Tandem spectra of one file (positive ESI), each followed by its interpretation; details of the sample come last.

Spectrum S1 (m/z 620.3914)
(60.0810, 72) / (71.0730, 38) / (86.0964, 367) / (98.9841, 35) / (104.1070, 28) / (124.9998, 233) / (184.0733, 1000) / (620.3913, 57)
Ion formula C31H59NO9P+; adduct and structure open. Confidence 0.99. Observed at 180 s.
Peak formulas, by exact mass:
- m/z 60.0810 C3H10N+
- m/z 86.0964 C5H12N+
- m/z 124.9998 C2H6O4P+
- m/z 184.0733 C5H15NO4P+
- m/z 620.3913 precursor

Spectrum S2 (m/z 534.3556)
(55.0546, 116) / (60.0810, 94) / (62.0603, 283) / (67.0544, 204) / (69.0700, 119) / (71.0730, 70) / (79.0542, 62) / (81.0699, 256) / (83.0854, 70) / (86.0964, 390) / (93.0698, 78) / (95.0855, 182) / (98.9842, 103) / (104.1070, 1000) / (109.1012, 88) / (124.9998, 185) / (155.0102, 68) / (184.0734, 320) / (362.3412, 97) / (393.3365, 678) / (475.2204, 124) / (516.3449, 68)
Ion formula C27H53NO7P+; adduct and structure open. Confidence 0.98. Observed at 186 s.
Peak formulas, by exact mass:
- m/z 55.0546 C4H7+
- m/z 60.0810 C3H10N+
- m/z 62.0603 C2H8NO+
- m/z 67.0544 C5H7+
- m/z 69.0700 C5H9+
- m/z 79.0542 C6H7+
- m/z 81.0699 C6H9+
- m/z 83.0854 C6H11+
- m/z 86.0964 C5H12N+
- m/z 93.0698 C7H9+
- m/z 95.0855 C7H11+
- m/z 98.9842 H4O4P+
- m/z 104.1070 C5H14NO+
- m/z 109.1012 C8H13+
- m/z 124.9998 C2H6O4P+
- m/z 155.0102 C3H8O5P+
- m/z 184.0734 C5H15NO4P+
- m/z 362.3412 C24H44NO+
- m/z 393.3365 C25H45O3+
- m/z 516.3449 C27H51NO6P+

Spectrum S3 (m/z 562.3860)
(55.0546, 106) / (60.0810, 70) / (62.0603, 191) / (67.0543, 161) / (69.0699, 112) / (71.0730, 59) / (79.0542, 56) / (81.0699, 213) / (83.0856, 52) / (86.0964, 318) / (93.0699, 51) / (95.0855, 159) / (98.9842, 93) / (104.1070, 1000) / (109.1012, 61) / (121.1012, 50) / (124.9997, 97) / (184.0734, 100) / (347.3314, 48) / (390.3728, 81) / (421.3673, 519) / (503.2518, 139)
Ion formula C29H57NO7P+; adduct and structure open. Confidence 0.92. Observed at 193 s.
Peak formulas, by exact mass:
- m/z 55.0546 C4H7+
- m/z 60.0810 C3H10N+
- m/z 62.0603 C2H8NO+
- m/z 67.0543 C5H7+
- m/z 69.0699 C5H9+
- m/z 79.0542 C6H7+
- m/z 81.0699 C6H9+
- m/z 83.0856 C6H11+
- m/z 86.0964 C5H12N+
- m/z 93.0699 C7H9+
- m/z 95.0855 C7H11+
- m/z 98.9842 H4O4P+
- m/z 104.1070 C5H14NO+
- m/z 109.1012 C8H13+
- m/z 121.1012 C9H13+
- m/z 124.9997 C2H6O4P+
- m/z 184.0734 C5H15NO4P+
- m/z 347.3314 C24H43O+
- m/z 390.3728 C26H48NO+
- m/z 421.3673 C27H49O3+

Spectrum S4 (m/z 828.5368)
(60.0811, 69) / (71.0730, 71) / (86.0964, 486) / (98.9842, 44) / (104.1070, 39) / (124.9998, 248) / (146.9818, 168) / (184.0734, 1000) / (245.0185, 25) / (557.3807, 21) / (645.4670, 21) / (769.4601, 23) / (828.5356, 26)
Ion formula C42H80NNaO11P+; adduct and structure open. Another ion of the same compound would help confirm this. Confidence 0.93. Observed at 196 s.
Peak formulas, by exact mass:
- m/z 60.0811 C3H10N+
- m/z 86.0964 C5H12N+
- m/z 146.9818 C2H5NaO4P+
- m/z 828.5356 precursor

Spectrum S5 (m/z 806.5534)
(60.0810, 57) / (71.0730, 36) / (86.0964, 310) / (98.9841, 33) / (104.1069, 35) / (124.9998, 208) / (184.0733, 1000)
Ion formula C42H81NO11P+; adduct and structure open. Confidence 0.96. Observed at 197 s.
Peak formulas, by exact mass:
- m/z 60.0810 C3H10N+
- m/z 86.0964 C5H12N+
- m/z 124.9998 C2H6O4P+
- m/z 184.0733 C5H15NO4P+

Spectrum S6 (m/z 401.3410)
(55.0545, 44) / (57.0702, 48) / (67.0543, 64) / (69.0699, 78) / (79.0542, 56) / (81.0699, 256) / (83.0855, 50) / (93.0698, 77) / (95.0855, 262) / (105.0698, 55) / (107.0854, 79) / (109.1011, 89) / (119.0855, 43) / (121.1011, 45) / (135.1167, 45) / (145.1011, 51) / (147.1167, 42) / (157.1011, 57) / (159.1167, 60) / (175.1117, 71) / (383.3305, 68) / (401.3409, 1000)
Level 2: 7-Oxocholesterol | C27H44O2 | [M+H]+ | CC(C)CCCC(C)C1CCC2C3C(=O)C=C4CC(O)CCC4(C)C3CCC12C. Observed at 202 s.
Peak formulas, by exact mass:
- m/z 55.0545 C4H7+
- m/z 57.0702 C4H9+
- m/z 67.0543 C5H7+
- m/z 69.0699 C5H9+
- m/z 79.0542 C6H7+
- m/z 81.0699 C6H9+
- m/z 83.0855 C6H11+
- m/z 93.0698 C7H9+
- m/z 95.0855 C7H11+
- m/z 105.0698 C8H9+
- m/z 107.0854 C8H11+
- m/z 109.1011 C8H13+
- m/z 119.0855 C9H11+
- m/z 121.1011 C9H13+
- m/z 135.1167 C10H15+
- m/z 145.1011 C11H13+
- m/z 147.1167 C11H15+
- m/z 157.1011 C12H13+
- m/z 159.1167 C12H15+
- m/z 175.1117 C12H15O+
- m/z 383.3305 C27H43O+
- m/z 401.3409 precursor

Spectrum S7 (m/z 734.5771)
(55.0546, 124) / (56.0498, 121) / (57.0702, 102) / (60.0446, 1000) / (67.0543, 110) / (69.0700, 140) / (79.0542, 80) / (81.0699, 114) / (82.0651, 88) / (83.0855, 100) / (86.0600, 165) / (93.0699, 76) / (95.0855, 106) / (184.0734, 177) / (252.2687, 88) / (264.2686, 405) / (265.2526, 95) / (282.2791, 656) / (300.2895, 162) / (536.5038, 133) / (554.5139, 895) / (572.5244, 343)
Likely formula C40H79NO10 ([M+H]+, ion C40H80NO10+). Confidence 0.97. Observed at 212 s.
Peak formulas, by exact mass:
- m/z 55.0546 C4H7+
- m/z 56.0498 C3H6N+
- m/z 57.0702 C4H9+
- m/z 60.0446 C2H6NO+
- m/z 67.0543 C5H7+
- m/z 69.0700 C5H9+
- m/z 79.0542 C6H7+
- m/z 81.0699 C6H9+
- m/z 82.0651 C5H8N+
- m/z 83.0855 C6H11+
- m/z 86.0600 C4H8NO+
- m/z 93.0699 C7H9+
- m/z 95.0855 C7H11+
- m/z 184.0734 C9H12O4+•
- m/z 252.2687 C17H34N+
- m/z 264.2686 C18H34N+
- m/z 265.2526 C18H33O+
- m/z 282.2791 C18H36NO+
- m/z 300.2895 C18H38NO2+
- m/z 536.5038 C34H66NO3+
- m/z 554.5139 C34H68NO4+
- m/z 572.5244 C34H70NO5+

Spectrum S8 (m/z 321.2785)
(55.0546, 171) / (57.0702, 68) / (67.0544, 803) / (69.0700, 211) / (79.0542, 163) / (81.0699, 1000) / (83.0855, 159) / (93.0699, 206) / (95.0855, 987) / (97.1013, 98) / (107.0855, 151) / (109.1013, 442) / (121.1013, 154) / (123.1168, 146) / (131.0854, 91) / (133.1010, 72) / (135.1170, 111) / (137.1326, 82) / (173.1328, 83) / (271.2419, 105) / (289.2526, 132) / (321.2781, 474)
Ion formula C21H37O2+; adduct and structure open. Confidence 1.00. Observed at 213 s.
Peak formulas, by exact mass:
- m/z 55.0546 C4H7+
- m/z 57.0702 C4H9+
- m/z 67.0544 C5H7+
- m/z 69.0700 C5H9+
- m/z 79.0542 C6H7+
- m/z 81.0699 C6H9+
- m/z 83.0855 C6H11+
- m/z 93.0699 C7H9+
- m/z 95.0855 C7H11+
- m/z 97.1013 C7H13+
- m/z 107.0855 C8H11+
- m/z 109.1013 C8H13+
- m/z 121.1013 C9H13+
- m/z 123.1168 C9H15+
- m/z 131.0854 C10H11+
- m/z 133.1010 C10H13+
- m/z 135.1170 C10H15+
- m/z 137.1326 C10H17+
- m/z 173.1328 C13H17+
- m/z 271.2419 C20H31+
- m/z 289.2526 C20H33O+
- m/z 321.2781 precursor

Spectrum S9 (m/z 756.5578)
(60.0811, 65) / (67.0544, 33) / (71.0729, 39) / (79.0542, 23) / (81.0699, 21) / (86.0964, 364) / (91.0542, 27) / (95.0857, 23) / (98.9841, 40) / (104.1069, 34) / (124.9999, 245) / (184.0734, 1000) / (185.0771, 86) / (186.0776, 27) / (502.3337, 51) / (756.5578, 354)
Lipid PC 34:3 (C42H78NO8P, [M+H]+); chains and positions are not fixed. Confidence 0.97. Observed at 213 s.
Peak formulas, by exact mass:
- m/z 60.0811 C3H10N+
- m/z 86.0964 C5H12N+
- m/z 124.9999 C2H6O4P+
- m/z 184.0734 C5H15NO4P+
- m/z 756.5578 precursor

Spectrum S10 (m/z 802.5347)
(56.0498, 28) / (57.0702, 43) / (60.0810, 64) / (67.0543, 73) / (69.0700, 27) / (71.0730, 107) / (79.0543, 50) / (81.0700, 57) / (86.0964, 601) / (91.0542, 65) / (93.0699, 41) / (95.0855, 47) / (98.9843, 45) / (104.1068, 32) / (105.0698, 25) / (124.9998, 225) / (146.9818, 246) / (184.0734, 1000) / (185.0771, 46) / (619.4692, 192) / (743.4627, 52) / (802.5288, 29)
Ion formula C44H78NNaO8P+; adduct and structure open. Confidence 0.97. Observed at 221 s.
Peak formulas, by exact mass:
- m/z 57.0702 C4H9+
- m/z 60.0810 C3H10N+
- m/z 67.0543 C5H7+
- m/z 79.0543 C6H7+
- m/z 81.0700 C6H9+
- m/z 86.0964 C5H12N+
- m/z 91.0542 C7H7+
- m/z 93.0699 C7H9+
- m/z 95.0855 C7H11+
- m/z 146.9818 C2H5NaO4P+
- m/z 743.4627 C41H69NaO8P+
- m/z 802.5288 precursor

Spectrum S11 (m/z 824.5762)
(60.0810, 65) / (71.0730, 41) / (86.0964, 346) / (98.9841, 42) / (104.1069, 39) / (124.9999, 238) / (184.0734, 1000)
Lipid PC 38:5;O (C46H82NO9P, [M+H]+); chains and positions are not fixed. Confidence 0.94. Observed at 222 s.
Peak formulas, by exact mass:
- m/z 60.0810 C3H10N+
- m/z 86.0964 C5H12N+
- m/z 98.9841 H4O4P+
- m/z 124.9999 C2H6O4P+
- m/z 184.0734 C5H15NO4P+

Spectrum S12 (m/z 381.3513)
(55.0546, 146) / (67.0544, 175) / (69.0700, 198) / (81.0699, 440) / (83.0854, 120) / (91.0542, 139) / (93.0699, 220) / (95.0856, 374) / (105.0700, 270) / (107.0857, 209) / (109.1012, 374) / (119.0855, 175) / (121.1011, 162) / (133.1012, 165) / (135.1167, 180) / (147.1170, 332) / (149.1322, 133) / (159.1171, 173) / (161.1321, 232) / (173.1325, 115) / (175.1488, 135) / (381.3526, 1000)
Ion formula C28H45+; adduct and structure open. Class: Steroids and steroid derivatives. Confidence 0.99. Observed at 224 s.
Peak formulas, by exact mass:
- m/z 55.0546 C4H7+
- m/z 67.0544 C5H7+
- m/z 69.0700 C5H9+
- m/z 81.0699 C6H9+
- m/z 83.0854 C6H11+
- m/z 91.0542 C7H7+
- m/z 93.0699 C7H9+
- m/z 95.0856 C7H11+
- m/z 105.0700 C8H9+
- m/z 107.0857 C8H11+
- m/z 109.1012 C8H13+
- m/z 119.0855 C9H11+
- m/z 121.1011 C9H13+
- m/z 133.1012 C10H13+
- m/z 135.1167 C10H15+
- m/z 147.1170 C11H15+
- m/z 149.1322 C11H17+
- m/z 159.1171 C12H15+
- m/z 161.1321 C12H17+
- m/z 173.1325 C13H17+
- m/z 175.1488 C13H19+
- m/z 381.3526 precursor

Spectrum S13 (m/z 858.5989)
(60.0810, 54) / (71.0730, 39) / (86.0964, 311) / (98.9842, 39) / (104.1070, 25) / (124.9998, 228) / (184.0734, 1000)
Level 3: PC 42:8 | C50H84NO8P | [M+H]+. Observed at 229 s.
Peak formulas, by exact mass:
- m/z 60.0810 C3H10N+
- m/z 86.0964 C5H12N+
- m/z 124.9998 C2H6O4P+
- m/z 184.0734 C5H15NO4P+

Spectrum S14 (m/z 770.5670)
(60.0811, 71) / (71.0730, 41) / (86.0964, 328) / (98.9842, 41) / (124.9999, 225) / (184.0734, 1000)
Ion formula C43H81NO8P+; adduct and structure open. Confidence 1.00. Observed at 229 s.
Peak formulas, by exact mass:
- m/z 60.0811 C3H10N+
- m/z 86.0964 C5H12N+
- m/z 98.9842 H4O4P+
- m/z 124.9999 C2H6O4P+
- m/z 184.0734 C5H15NO4P+

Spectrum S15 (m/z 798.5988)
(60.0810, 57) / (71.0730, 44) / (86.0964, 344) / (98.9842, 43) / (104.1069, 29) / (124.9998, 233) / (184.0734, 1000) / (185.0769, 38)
Ion formula C45H85NO8P+; adduct and structure open. Class: Glycerophospholipids. Confidence 0.99. Observed at 242 s.
Peak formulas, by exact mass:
- m/z 60.0810 C3H10N+
- m/z 86.0964 C5H12N+
- m/z 98.9842 H4O4P+
- m/z 124.9998 C2H6O4P+
- m/z 184.0734 C5H15NO4P+

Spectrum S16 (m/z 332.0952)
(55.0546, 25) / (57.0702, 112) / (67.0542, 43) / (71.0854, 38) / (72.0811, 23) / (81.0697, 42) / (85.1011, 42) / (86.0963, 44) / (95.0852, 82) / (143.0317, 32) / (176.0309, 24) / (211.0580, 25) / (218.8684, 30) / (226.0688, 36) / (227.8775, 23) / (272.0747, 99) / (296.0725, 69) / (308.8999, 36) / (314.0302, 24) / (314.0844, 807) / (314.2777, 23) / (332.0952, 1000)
C11H19NO9, [M+Na]+: N-acetylneuraminate or an isomer (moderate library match). CC(=O)NC1C(O)CC(O)(C(=O)O)OC1C(O)C(O)CO. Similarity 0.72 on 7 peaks. Observed at 347 s.
Peak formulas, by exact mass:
- m/z 143.0317 C4H8NaO4+
- m/z 211.0580 C8H12NaO5+
- m/z 226.0688 C8H13NNaO5+
- m/z 272.0747 C9H15NNaO7+
- m/z 314.0844 C11H17NNaO8+
- m/z 332.0952 precursor

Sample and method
Organism or sample type: Mus musculus
Acquired on: Q Exactive
Preparation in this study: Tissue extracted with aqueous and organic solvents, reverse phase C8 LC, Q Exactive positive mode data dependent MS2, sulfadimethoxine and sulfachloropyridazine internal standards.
Setting: ileum
Method: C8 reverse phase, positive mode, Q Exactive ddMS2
Material: small intestine tissue
Treatment: uninfected control
Health: healthy
Distance from anus: 10 cm
Time: 89 days post infection
Data set: Mice GIMap Small-Intestine Positive
MassIVE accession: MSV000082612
